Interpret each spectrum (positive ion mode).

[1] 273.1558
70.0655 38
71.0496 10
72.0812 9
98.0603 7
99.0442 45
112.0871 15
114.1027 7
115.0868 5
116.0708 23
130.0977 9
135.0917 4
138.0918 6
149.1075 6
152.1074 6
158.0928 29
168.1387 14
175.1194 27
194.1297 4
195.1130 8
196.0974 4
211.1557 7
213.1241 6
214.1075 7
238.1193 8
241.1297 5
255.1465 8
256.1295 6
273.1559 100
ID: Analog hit: a known compound | CCC=CC(=O)NC(CCCNC(=N)N)C(=O)O | [M+H]+ | delta +15.9949 | +O. So [M+H]+ of C11H20N4O4. The link is tentative. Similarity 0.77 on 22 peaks. It comes off at 73 s.
Peak formulas, by exact mass: m/z 70.0655 C4H8N+; m/z 71.0496 C4H7O+; m/z 72.0812 C4H10N+; m/z 98.0603 C5H8NO+; m/z 99.0442 C5H7O2+; m/z 112.0871 C5H10N3+; m/z 114.1027 C5H12N3+; m/z 115.0868 C5H11N2O+; m/z 116.0708 C5H10NO2+; m/z 130.0977 C5H12N3O+; m/z 138.0918 C8H12NO+; m/z 152.1074 C9H14NO+; m/z 158.0928 C6H12N3O2+; m/z 175.1194 C6H15N4O2+ (loss of C5H6O2); m/z 194.1297 C10H16N3O+ (loss of CH5NO3); m/z 195.1130 C10H15N2O2+ (loss of CH6N2O2); m/z 213.1241 C10H17N2O3+ (loss of CH4N2O); m/z 214.1075 C10H16NO4+ (loss of CH5N3); m/z 255.1465 C11H19N4O3+ (loss of H2O); m/z 256.1295 C11H18N3O4+ (loss of NH3); m/z 273.1559 C11H21N4O4+ (precursor)

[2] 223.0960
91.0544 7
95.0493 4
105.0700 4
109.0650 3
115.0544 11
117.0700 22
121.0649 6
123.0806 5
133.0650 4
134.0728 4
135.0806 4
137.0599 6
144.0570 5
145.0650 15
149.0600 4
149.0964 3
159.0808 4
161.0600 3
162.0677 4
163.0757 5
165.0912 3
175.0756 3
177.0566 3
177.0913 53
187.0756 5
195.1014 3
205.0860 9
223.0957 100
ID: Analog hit: 7,8-dihydroxy-3,5,7-trimethyl-8,8a-dihydro-1H-isochromen-6(7H)-one | CC1=CC2=C(C)C(=O)C(C)(O)C(O)C2CO1 | [M+H]+ | delta -2.0157 | -H2. So [M+H]+ of C12H14O4. The scaffold is a hypothesis. It comes off at 472 s.
Peak formulas, by exact mass: m/z 91.0544 C7H7+; m/z 95.0493 C6H7O+; m/z 105.0700 C8H9+; m/z 109.0650 C7H9O+; m/z 115.0544 C9H7+; m/z 117.0700 C9H9+; m/z 121.0649 C8H9O+; m/z 123.0806 C8H11O+; m/z 133.0650 C9H9O+ (loss of C3H6O3); m/z 135.0806 C9H11O+ (loss of C3H4O3); m/z 145.0650 C10H9O+ (loss of C2H6O3); m/z 149.0600 C9H9O2+ (loss of C3H6O2); m/z 149.0964 C10H13O+ (loss of C2H2O3); m/z 159.0808 C11H11O+ (loss of CH2O2 + H2O); m/z 161.0600 C10H9O2+ (loss of C2H6O2); m/z 163.0757 C10H11O2+ (loss of C2H4O2); m/z 165.0912 C10H13O2+ (loss of C2H2O2); m/z 175.0756 C11H11O2+ (loss of CH4O2); m/z 177.0913 C11H13O2+ (loss of CH2O2); m/z 187.0756 C12H11O2+ (loss of 2 H2O); m/z 205.0860 C12H13O3+ (loss of H2O); m/z 223.0957 C12H15O4+ (precursor)

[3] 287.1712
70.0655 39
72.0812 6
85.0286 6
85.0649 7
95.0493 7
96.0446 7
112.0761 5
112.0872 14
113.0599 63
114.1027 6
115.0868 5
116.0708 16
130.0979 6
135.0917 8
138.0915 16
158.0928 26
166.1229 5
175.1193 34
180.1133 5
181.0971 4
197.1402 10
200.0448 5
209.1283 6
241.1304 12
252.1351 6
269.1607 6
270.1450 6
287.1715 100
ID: C12H23N4O4+; most likely C12H22N4O4 as [M+H]+. No structure assigned. Class: Carboxylic acids and derivatives. It comes off at 75 s.
Peak formulas, by exact mass: m/z 70.0655 C4H8N+; m/z 72.0812 C4H10N+; m/z 85.0286 C4H5O2+; m/z 85.0649 C5H9O+; m/z 95.0493 C6H7O+; m/z 96.0446 C5H6NO+; m/z 112.0761 C6H10NO+; m/z 112.0872 C5H10N3+; m/z 113.0599 C6H9O2+; m/z 114.1027 C5H12N3+; m/z 115.0868 C5H11N2O+; m/z 116.0708 C5H10NO2+; m/z 130.0979 C5H12N3O+; m/z 135.0917 C8H11N2+; m/z 138.0915 C8H12NO+; m/z 158.0928 C6H12N3O2+; m/z 166.1229 C10H16NO+; m/z 175.1193 C6H15N4O2+; m/z 180.1133 C9H14N3O+; m/z 181.0971 C9H13N2O2+; m/z 197.1402 C9H17N4O+ (loss of C3H6O3); m/z 209.1283 C11H17N2O2+ (loss of CH6N2O2); m/z 241.1304 C10H17N4O3+ (loss of C2H6O); m/z 252.1351 C12H18N3O3+ (loss of H2O + NH3); m/z 269.1607 C12H21N4O3+ (loss of H2O); m/z 270.1450 C12H20N3O4+ (loss of NH3); m/z 287.1715 C12H23N4O4+ (precursor)
Chance of each structure for C12H22N4O4 [M+H]+: CC(=O)CCCC(=O)NC(CCCNC(=N)N)C(=O)O (in silico) 0.13; CCC(=O)CCC(=O)NC(CCCNC(=N)N)C(=O)O (in silico) 0.03; none of these 0.84

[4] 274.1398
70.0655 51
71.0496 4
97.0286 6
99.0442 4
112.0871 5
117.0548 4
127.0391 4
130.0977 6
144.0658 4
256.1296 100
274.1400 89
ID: The ion is C11H20N3O5+. It comes off at 71 s.
Peak formulas, by exact mass: m/z 70.0655 C4H8N+; m/z 97.0286 C5H5O2+; m/z 112.0871 C5H10N3+; m/z 130.0977 C5H12N3O+; m/z 144.0658 C6H10NO3+; m/z 256.1296 C11H18N3O4+ (loss of H2O); m/z 274.1400 C11H20N3O5+ (precursor)

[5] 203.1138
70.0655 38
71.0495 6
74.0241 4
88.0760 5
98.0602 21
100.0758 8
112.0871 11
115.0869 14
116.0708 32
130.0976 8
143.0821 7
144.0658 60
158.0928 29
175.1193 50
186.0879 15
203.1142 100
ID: Level 3: related to the [M+H]+ ion of C4:0 N-Acyl Arginine, CCCC(=O)NC(CCCN=C(N)N)C(=O)O, with -C3H6 (-42.0470 Da). Ion C7H15N4O3+, neutral C7H14N4O3. Treat the relationship as a lead only. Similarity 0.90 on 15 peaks. It comes off at 69 s.
Peak formulas, by exact mass: m/z 70.0655 C4H8N+; m/z 71.0495 C4H7O+; m/z 74.0241 C2H4NO2+; m/z 88.0760 C4H10NO+; m/z 98.0602 C5H8NO+; m/z 100.0758 C5H10NO+; m/z 112.0871 C5H10N3+ (loss of C2H5NO3); m/z 115.0869 C5H11N2O+ (loss of C2H4N2O2); m/z 116.0708 C5H10NO2+ (loss of C2H5N3O); m/z 130.0976 C5H12N3O+ (loss of C2H3NO2); m/z 143.0821 C6H11N2O2+ (loss of CH4N2O); m/z 144.0658 C6H10NO3+ (loss of CH5N3); m/z 158.0928 C6H12N3O2+ (loss of CH3NO); m/z 175.1193 C6H15N4O2+ (loss of CO); m/z 186.0879 C7H12N3O3+ (loss of NH3); m/z 203.1142 C7H15N4O3+ (precursor)

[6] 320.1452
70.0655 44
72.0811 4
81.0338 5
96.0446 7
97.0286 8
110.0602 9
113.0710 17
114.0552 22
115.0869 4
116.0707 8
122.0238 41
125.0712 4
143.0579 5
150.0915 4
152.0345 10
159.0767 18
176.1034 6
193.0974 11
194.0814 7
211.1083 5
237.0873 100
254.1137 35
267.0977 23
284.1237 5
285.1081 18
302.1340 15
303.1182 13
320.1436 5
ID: The ion is C12H22N3O7+. It comes off at 68 s.
Peak formulas, by exact mass: m/z 70.0655 C4H8N+; m/z 72.0811 C4H10N+; m/z 81.0338 C5H5O+; m/z 96.0446 C5H6NO+; m/z 97.0286 C5H5O2+; m/z 110.0602 C6H8NO+; m/z 113.0710 C5H9N2O+; m/z 114.0552 C5H8NO2+; m/z 116.0707 C5H10NO2+; m/z 122.0238 C6H4NO2+; m/z 125.0712 C6H9N2O+; m/z 152.0345 C7H6NO3+; m/z 159.0767 C6H11N2O3+; m/z 176.1034 C6H14N3O3+; m/z 193.0974 C10H13N2O2+; m/z 194.0814 C10H12NO3+; m/z 211.1083 C10H15N2O3+; m/z 237.0873 C11H13N2O4+ (loss of CH9NO3); m/z 254.1137 C11H16N3O4+ (loss of CH6O3); m/z 267.0977 C12H15N2O5+ (loss of 2 H2O + NH3); m/z 284.1237 C12H18N3O5+ (loss of 2 H2O); m/z 285.1081 C12H17N2O6+ (loss of H2O + NH3); m/z 302.1340 C12H20N3O6+ (loss of H2O); m/z 303.1182 C12H19N2O7+ (loss of NH3); m/z 320.1436 C12H22N3O7+ (precursor)

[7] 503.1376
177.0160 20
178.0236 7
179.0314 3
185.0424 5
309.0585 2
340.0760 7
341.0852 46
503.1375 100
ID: C19H28NaO14+; most likely C19H28O14 as [M+Na]+. No structure assigned. Class: Organooxygen compounds. It comes off at 308 s.
Peak formulas, by exact mass: m/z 177.0160 C7H6NaO4+; m/z 178.0236 C7H7NaO4+•; m/z 179.0314 C7H8NaO4+; m/z 185.0424 C6H10NaO5+; m/z 309.0585 C12H14NaO8+; m/z 340.0760 C13H17NaO9+•; m/z 341.0852 C13H18NaO9+; m/z 503.1375 C19H28NaO14+ (precursor)
Chance of each structure for C19H28O14 [M+Na]+: COc1cc(O)cc(OC2OC(CO)C(O)C(O)C2O)c1OC1OC(CO)C(O)C(O)C1O (in silico) 0.11; COc1c(OC2OC(CO)C(O)C(O)C2O)ccc(OC2OC(CO)C(O)C(O)C2O)c1O (in silico) 0.04; COc1cc(OC2OC(CO)C(O)C(O)C2O)cc(O)c1OC1OC(CO)C(O)C(O)C1O (in silico) 0.04; none of these 0.81

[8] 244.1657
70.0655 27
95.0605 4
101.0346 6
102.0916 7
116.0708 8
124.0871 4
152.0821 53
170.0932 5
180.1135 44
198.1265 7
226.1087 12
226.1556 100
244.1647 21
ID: Ion formula probably C11H22N3O3+. It comes off at 441 s.
Peak formulas, by exact mass: m/z 70.0655 C4H8N+; m/z 95.0605 C5H7N2+; m/z 101.0346 C3H5N2O2+; m/z 102.0916 C5H12NO+; m/z 116.0708 C5H10NO2+; m/z 124.0871 C6H10N3+; m/z 170.0932 C7H12N3O2+ (loss of C4H10O); m/z 180.1135 C9H14N3O+ (loss of C2H8O2); m/z 226.1556 C11H20N3O2+ (loss of H2O); m/z 244.1647 C11H22N3O3+ (precursor)

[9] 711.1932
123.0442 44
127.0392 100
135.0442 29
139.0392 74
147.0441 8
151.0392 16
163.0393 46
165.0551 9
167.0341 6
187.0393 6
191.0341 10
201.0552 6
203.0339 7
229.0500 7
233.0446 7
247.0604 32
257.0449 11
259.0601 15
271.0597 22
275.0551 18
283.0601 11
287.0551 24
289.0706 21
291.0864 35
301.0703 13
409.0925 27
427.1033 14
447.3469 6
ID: C35H35O16+; most likely C35H34O16 as [M+H]+. No structure assigned. Class: Flavonoids. It comes off at 474 s.
Peak formulas, by exact mass: m/z 123.0442 C7H7O2+; m/z 127.0392 C6H7O3+; m/z 135.0442 C8H7O2+; m/z 139.0392 C7H7O3+; m/z 147.0441 C9H7O2+; m/z 151.0392 C8H7O3+; m/z 163.0393 C9H7O3+; m/z 165.0551 C9H9O3+; m/z 167.0341 C8H7O4+; m/z 187.0393 C11H7O3+; m/z 191.0341 C10H7O4+; m/z 201.0552 C12H9O3+; m/z 203.0339 C11H7O4+; m/z 229.0500 C13H9O4+; m/z 233.0446 C12H9O5+; m/z 247.0604 C13H11O5+; m/z 257.0449 C14H9O5+; m/z 259.0601 C14H11O5+; m/z 271.0597 C15H11O5+; m/z 275.0551 C14H11O6+; m/z 283.0601 C16H11O5+; m/z 287.0551 C15H11O6+; m/z 289.0706 C15H13O6+; m/z 291.0864 C15H15O6+; m/z 301.0703 C16H13O6+; m/z 409.0925 C22H17O8+; m/z 427.1033 C22H19O9+
Chance of each structure for C35H34O16 [M+H]+: Oc1cc(O)c2c(c1)OC(c1ccc(O)c(O)c1)C(OC1OCC(O)C(O)C1O)C2c1c(O)cc(O)c2c1OC(c1ccc(O)c(O)c1)C(O)C2 (in silico) 0.16; Oc1cc(O)c2c(c1)OC(c1ccc(O)c(O)c1)C(O)C2c1c(OC2OCC(O)C(O)C2O)cc(O)c2c1OC(c1ccc(O)c(O)c1)C(O)C2 0.06; none of these 0.78

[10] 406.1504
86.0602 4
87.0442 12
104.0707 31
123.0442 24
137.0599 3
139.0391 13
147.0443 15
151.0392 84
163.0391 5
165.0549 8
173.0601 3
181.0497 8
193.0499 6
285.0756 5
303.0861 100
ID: C20H24NO8+; most likely C20H23NO8 as [M+H]+. No structure assigned. It comes off at 452 s.
Peak formulas, by exact mass: m/z 87.0442 C4H7O2+; m/z 104.0707 C4H10NO2+; m/z 123.0442 C7H7O2+; m/z 139.0391 C7H7O3+; m/z 147.0443 C9H7O2+; m/z 151.0392 C8H7O3+; m/z 163.0391 C9H7O3+; m/z 165.0549 C9H9O3+; m/z 181.0497 C9H9O4+; m/z 193.0499 C10H9O4+; m/z 285.0756 C16H13O5+; m/z 303.0861 C16H15O6+
Chance of each structure for C20H23NO8 [M+H]+: O=C(O)CCCNCc1c(O)cc(O)c2c1OC(c1ccc(O)c(O)c1)C(O)C2 (in silico) 0.20; none of these 0.80

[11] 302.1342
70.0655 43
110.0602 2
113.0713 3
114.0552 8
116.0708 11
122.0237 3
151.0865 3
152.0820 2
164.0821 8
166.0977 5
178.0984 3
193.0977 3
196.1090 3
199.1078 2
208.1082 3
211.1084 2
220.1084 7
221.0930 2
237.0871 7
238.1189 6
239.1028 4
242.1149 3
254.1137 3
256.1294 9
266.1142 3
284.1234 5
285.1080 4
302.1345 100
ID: The ion is C12H20N3O6+. It comes off at 67 s.
Peak formulas, by exact mass: m/z 70.0655 C4H8N+; m/z 110.0602 C6H8NO+; m/z 113.0713 C5H9N2O+; m/z 114.0552 C5H8NO2+; m/z 116.0708 C5H10NO2+; m/z 122.0237 C6H4NO2+; m/z 151.0865 C8H11N2O+; m/z 152.0820 C7H10N3O+; m/z 164.0821 C8H10N3O+; m/z 166.0977 C8H12N3O+; m/z 178.0984 C9H12N3O+; m/z 193.0977 C10H13N2O2+; m/z 196.1090 C9H14N3O2+; m/z 199.1078 C9H15N2O3+; m/z 208.1082 C10H14N3O2+ (loss of C2H6O4); m/z 211.1084 C10H15N2O3+ (loss of C2H5NO3); m/z 220.1084 C11H14N3O2+ (loss of CH6O4); m/z 221.0930 C11H13N2O3+ (loss of CH7NO3); m/z 237.0871 C11H13N2O4+ (loss of CH7NO2); m/z 238.1189 C11H16N3O3+ (loss of CH2O2 + H2O); m/z 239.1028 C11H15N2O4+ (loss of CH5NO2); m/z 254.1137 C11H16N3O4+ (loss of CH4O2); m/z 256.1294 C11H18N3O4+ (loss of CH2O2); m/z 266.1142 C12H16N3O4+ (loss of 2 H2O); m/z 284.1234 C12H18N3O5+ (loss of H2O); m/z 285.1080 C12H17N2O6+ (loss of NH3); m/z 302.1345 C12H20N3O6+ (precursor)

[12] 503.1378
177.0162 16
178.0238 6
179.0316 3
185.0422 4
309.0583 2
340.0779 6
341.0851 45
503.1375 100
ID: C19H28NaO14+; most likely C19H28O14 as [M+Na]+. No structure assigned. It comes off at 79 s.
Peak formulas, by exact mass: m/z 177.0162 C7H6NaO4+; m/z 178.0238 C7H7NaO4+•; m/z 179.0316 C7H8NaO4+; m/z 185.0422 C6H10NaO5+; m/z 309.0583 C12H14NaO8+; m/z 340.0779 C13H17NaO9+•; m/z 341.0851 C13H18NaO9+; m/z 503.1375 C19H28NaO14+ (precursor)
Chance of each structure for C19H28O14 [M+Na]+: COc1cc(O)cc(OC2OC(CO)C(O)C(O)C2O)c1OC1OC(CO)C(O)C(O)C1O (in silico) 0.11; COc1c(OC2OC(CO)C(O)C(O)C2O)ccc(OC2OC(CO)C(O)C(O)C2O)c1O (in silico) 0.04; COc1cc(OC2OC(CO)C(O)C(O)C2O)cc(O)c1OC1OC(CO)C(O)C(O)C1O (in silico) 0.04; none of these 0.81

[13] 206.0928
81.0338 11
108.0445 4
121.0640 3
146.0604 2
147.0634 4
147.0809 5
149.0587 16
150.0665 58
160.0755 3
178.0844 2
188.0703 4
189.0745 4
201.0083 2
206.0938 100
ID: C10H12N3O2+; most likely C10H11N3O2 as [M+H]+. No structure assigned. It comes off at 448 s.
Peak formulas, by exact mass: m/z 81.0338 C5H5O+; m/z 108.0445 C6H6NO+ (loss of C4H6N2O); m/z 149.0587 C7H7N3O+•; m/z 150.0665 C7H8N3O+ (loss of C3H4O); m/z 206.0938 C10H12N3O2+ (precursor)

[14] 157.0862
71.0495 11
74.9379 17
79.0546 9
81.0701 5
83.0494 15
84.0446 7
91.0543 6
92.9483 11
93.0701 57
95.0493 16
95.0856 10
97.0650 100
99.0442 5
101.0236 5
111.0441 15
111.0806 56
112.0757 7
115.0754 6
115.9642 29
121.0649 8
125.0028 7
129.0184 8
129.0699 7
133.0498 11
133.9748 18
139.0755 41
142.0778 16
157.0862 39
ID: The ion is C8H13O3+. It comes off at 477 s.
Peak formulas, by exact mass: m/z 71.0495 C4H7O+ (loss of C4H6O2); m/z 79.0546 C6H7+ (loss of C2H6O3); m/z 81.0701 C6H9+ (loss of C2H4O3); m/z 83.0494 C5H7O+ (loss of C3H6O2); m/z 91.0543 C7H7+ (loss of CH6O3); m/z 93.0701 C7H9+ (loss of CH2O2 + H2O); m/z 95.0493 C6H7O+ (loss of C2H6O2); m/z 95.0856 C7H11+ (loss of CH2O3); m/z 97.0650 C6H9O+ (loss of C2H4O2); m/z 99.0442 C5H7O2+ (loss of C3H6O); m/z 101.0236 C4H5O3+ (loss of C4H8); m/z 111.0441 C6H7O2+ (loss of C2H6O); m/z 111.0806 C7H11O+ (loss of CH2O2); m/z 115.0754 C6H11O2+ (loss of C2H2O); m/z 121.0649 C8H9O+ (loss of 2 H2O); m/z 139.0755 C8H11O2+ (loss of H2O); m/z 157.0862 C8H13O3+ (precursor)

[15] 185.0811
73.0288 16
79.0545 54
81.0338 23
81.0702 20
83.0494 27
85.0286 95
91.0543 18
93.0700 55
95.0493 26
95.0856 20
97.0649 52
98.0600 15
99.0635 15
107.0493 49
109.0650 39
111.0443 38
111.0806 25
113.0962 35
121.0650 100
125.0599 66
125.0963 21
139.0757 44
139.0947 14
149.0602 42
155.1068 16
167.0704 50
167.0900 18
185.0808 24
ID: The ion is C9H13O4+. It comes off at 449 s.
Peak formulas, by exact mass: m/z 73.0288 C3H5O2+; m/z 79.0545 C6H7+; m/z 81.0338 C5H5O+; m/z 81.0702 C6H9+; m/z 83.0494 C5H7O+; m/z 85.0286 C4H5O2+; m/z 91.0543 C7H7+ (loss of C2H6O4); m/z 93.0700 C7H9+ (loss of C2H4O4); m/z 95.0493 C6H7O+ (loss of C3H6O3); m/z 95.0856 C7H11+ (loss of C2H2O4); m/z 97.0649 C6H9O+ (loss of C3H4O3); m/z 107.0493 C7H7O+ (loss of C2H6O3); m/z 109.0650 C7H9O+ (loss of C2H4O3); m/z 111.0443 C6H7O2+ (loss of C3H6O2); m/z 111.0806 C7H11O+ (loss of C2H2O3); m/z 113.0962 C7H13O+ (loss of C2O3); m/z 121.0650 C8H9O+ (loss of CH2O2 + H2O); m/z 125.0599 C7H9O2+ (loss of C2H4O2); m/z 139.0757 C8H11O2+ (loss of CH2O2); m/z 149.0602 C9H9O2+ (loss of 2 H2O); m/z 167.0704 C9H11O3+ (loss of H2O); m/z 185.0808 C9H13O4+ (precursor)

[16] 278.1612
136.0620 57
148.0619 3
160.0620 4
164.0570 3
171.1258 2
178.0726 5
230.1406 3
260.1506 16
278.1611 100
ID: Ion formula probably C13H20N5O2+. It comes off at 471 s.
Peak formulas, by exact mass: m/z 136.0620 C5H6N5+; m/z 148.0619 C6H6N5+; m/z 160.0620 C7H6N5+; m/z 164.0570 C6H6N5O+; m/z 178.0726 C7H8N5O+; m/z 230.1406 C12H16N5+ (loss of CH4O2); m/z 260.1506 C13H18N5O+ (loss of H2O); m/z 278.1611 C13H20N5O2+ (precursor)

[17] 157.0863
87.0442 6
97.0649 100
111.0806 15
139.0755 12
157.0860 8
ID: The ion is C8H13O3+. It comes off at 456 s.
Peak formulas, by exact mass: m/z 87.0442 C4H7O2+ (loss of C4H6O); m/z 97.0649 C6H9O+ (loss of C2H4O2); m/z 111.0806 C7H11O+ (loss of CH2O2); m/z 139.0755 C8H11O2+ (loss of H2O); m/z 157.0860 C8H13O3+ (precursor)

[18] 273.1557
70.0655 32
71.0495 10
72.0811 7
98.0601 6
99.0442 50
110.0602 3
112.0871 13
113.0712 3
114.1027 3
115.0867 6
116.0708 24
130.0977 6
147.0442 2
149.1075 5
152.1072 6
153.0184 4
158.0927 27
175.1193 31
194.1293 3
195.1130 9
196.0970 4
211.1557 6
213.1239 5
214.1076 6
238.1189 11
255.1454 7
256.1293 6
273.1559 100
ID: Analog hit: a known compound | CCC=CC(=O)NC(CCCNC(=N)N)C(=O)O | [M+H]+ | delta +15.9949 | +O. That gives C11H20N4O4 ([M+H]+). Probably an extra oxygen (hydroxylated or oxidized form); the site is not known. The link is tentative. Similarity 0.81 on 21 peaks. It comes off at 107 s.
Peak formulas, by exact mass: m/z 70.0655 C4H8N+; m/z 71.0495 C4H7O+; m/z 72.0811 C4H10N+; m/z 98.0601 C5H8NO+; m/z 99.0442 C5H7O2+; m/z 112.0871 C5H10N3+; m/z 113.0712 C5H9N2O+; m/z 114.1027 C5H12N3+; m/z 115.0867 C5H11N2O+; m/z 116.0708 C5H10NO2+; m/z 130.0977 C5H12N3O+; m/z 152.1072 C9H14NO+; m/z 158.0927 C6H12N3O2+; m/z 175.1193 C6H15N4O2+ (loss of C5H6O2); m/z 194.1293 C10H16N3O+ (loss of CH5NO3); m/z 195.1130 C10H15N2O2+ (loss of CH6N2O2); m/z 213.1239 C10H17N2O3+ (loss of CH4N2O); m/z 214.1076 C10H16NO4+ (loss of CH5N3); m/z 255.1454 C11H19N4O3+ (loss of H2O); m/z 256.1293 C11H18N3O4+ (loss of NH3); m/z 273.1559 C11H21N4O4+ (precursor)

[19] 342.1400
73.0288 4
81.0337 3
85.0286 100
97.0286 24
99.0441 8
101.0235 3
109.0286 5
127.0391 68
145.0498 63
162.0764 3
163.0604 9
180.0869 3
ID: C12H24NO10+; most likely C12H20O10 as [M+NH4]+. No structure assigned. It comes off at 69 s.
Peak formulas, by exact mass: m/z 85.0286 C4H5O2+; m/z 97.0286 C5H5O2+; m/z 99.0441 C5H7O2+; m/z 109.0286 C6H5O2+; m/z 127.0391 C6H7O3+; m/z 145.0498 C6H9O4+; m/z 163.0604 C6H11O5+
Chance of each structure for C12H20O10 [M+NH4]+: bis-fructose 2',1:2,1'-dianhydride, OCC1OC2(COC3(CO2)OC(CO)C(O)C3O)C(O)C1O 0.11; OCC1OC(O)C(O)C(O)C1OC1OC2COC(C2O)C1O 0.10; OCC1OC2OCC3(OCC(O)C(O)C3O)OC2C(O)C1O 0.10; OCC1OC2OC3C(OC(CO)C(O)C3O)OC2C(O)C1O 0.10; OCC1OC2OCC3(OC(CO)C(O)C3O)OC2C(O)C1O 0.09; none of these 0.50

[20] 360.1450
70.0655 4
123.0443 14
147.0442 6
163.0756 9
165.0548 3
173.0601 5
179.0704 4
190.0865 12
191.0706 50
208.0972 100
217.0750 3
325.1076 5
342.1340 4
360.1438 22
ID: The ion is C19H22NO6+. Class: Flavonoids. It comes off at 461 s.
Peak formulas, by exact mass: m/z 123.0443 C7H7O2+; m/z 147.0442 C9H7O2+; m/z 163.0756 C10H11O2+; m/z 173.0601 C11H9O2+; m/z 179.0704 C10H11O3+; m/z 190.0865 C11H12NO2+; m/z 191.0706 C11H11O3+; m/z 208.0972 C11H14NO3+; m/z 325.1076 C19H17O5+ (loss of H2O + NH3); m/z 360.1438 C19H22NO6+ (precursor)

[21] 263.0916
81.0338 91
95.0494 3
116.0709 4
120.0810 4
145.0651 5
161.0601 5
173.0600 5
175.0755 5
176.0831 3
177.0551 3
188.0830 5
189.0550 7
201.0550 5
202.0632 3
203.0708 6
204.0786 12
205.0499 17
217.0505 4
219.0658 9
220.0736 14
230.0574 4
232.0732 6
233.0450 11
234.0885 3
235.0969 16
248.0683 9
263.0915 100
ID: The ion is C14H15O5+. It comes off at 479 s.
Peak formulas, by exact mass: m/z 81.0338 C5H5O+; m/z 145.0651 C10H9O+; m/z 161.0601 C10H9O2+; m/z 173.0600 C11H9O2+ (loss of C3H6O3); m/z 175.0755 C11H11O2+ (loss of C3H4O3); m/z 189.0550 C11H9O3+ (loss of C3H6O2); m/z 201.0550 C12H9O3+ (loss of C2H6O2); m/z 203.0708 C12H11O3+ (loss of C2H4O2); m/z 204.0786 C12H12O3+•; m/z 205.0499 C11H9O4+ (loss of C3H6O); m/z 217.0505 C12H9O4+ (loss of C2H6O); m/z 219.0658 C12H11O4+ (loss of C2H4O); m/z 220.0736 C12H12O4+•; m/z 233.0450 C12H9O5+ (loss of C2H6); m/z 235.0969 C13H15O4+ (loss of CO); m/z 263.0915 C14H15O5+ (precursor)

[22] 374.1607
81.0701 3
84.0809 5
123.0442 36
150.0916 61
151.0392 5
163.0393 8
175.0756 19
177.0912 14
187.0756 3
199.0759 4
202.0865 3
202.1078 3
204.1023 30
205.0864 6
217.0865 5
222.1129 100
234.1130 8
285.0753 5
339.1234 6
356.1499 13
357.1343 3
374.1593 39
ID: The ion is C20H24NO6+. Class: Flavonoids. It comes off at 468 s.
Peak formulas, by exact mass: m/z 84.0809 C5H10N+; m/z 123.0442 C7H7O2+; m/z 150.0916 C9H12NO+; m/z 151.0392 C8H7O3+; m/z 163.0393 C9H7O3+; m/z 175.0756 C11H11O2+; m/z 177.0912 C11H13O2+; m/z 204.1023 C12H14NO2+; m/z 205.0864 C12H13O3+; m/z 217.0865 C13H13O3+; m/z 222.1129 C12H16NO3+; m/z 234.1130 C13H16NO3+; m/z 285.0753 C16H13O5+ (loss of C4H11NO); m/z 339.1234 C20H19O5+ (loss of H2O + NH3); m/z 356.1499 C20H22NO5+ (loss of H2O); m/z 374.1593 C20H24NO6+ (precursor)

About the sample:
Organism: Solanum lycopersicum
Instrument: Q Exactive
Extract: methanol-water (1:1)
Material: Placenta
Method: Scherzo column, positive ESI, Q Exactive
Data set: Tomato Endophyte Positive Mode
MassIVE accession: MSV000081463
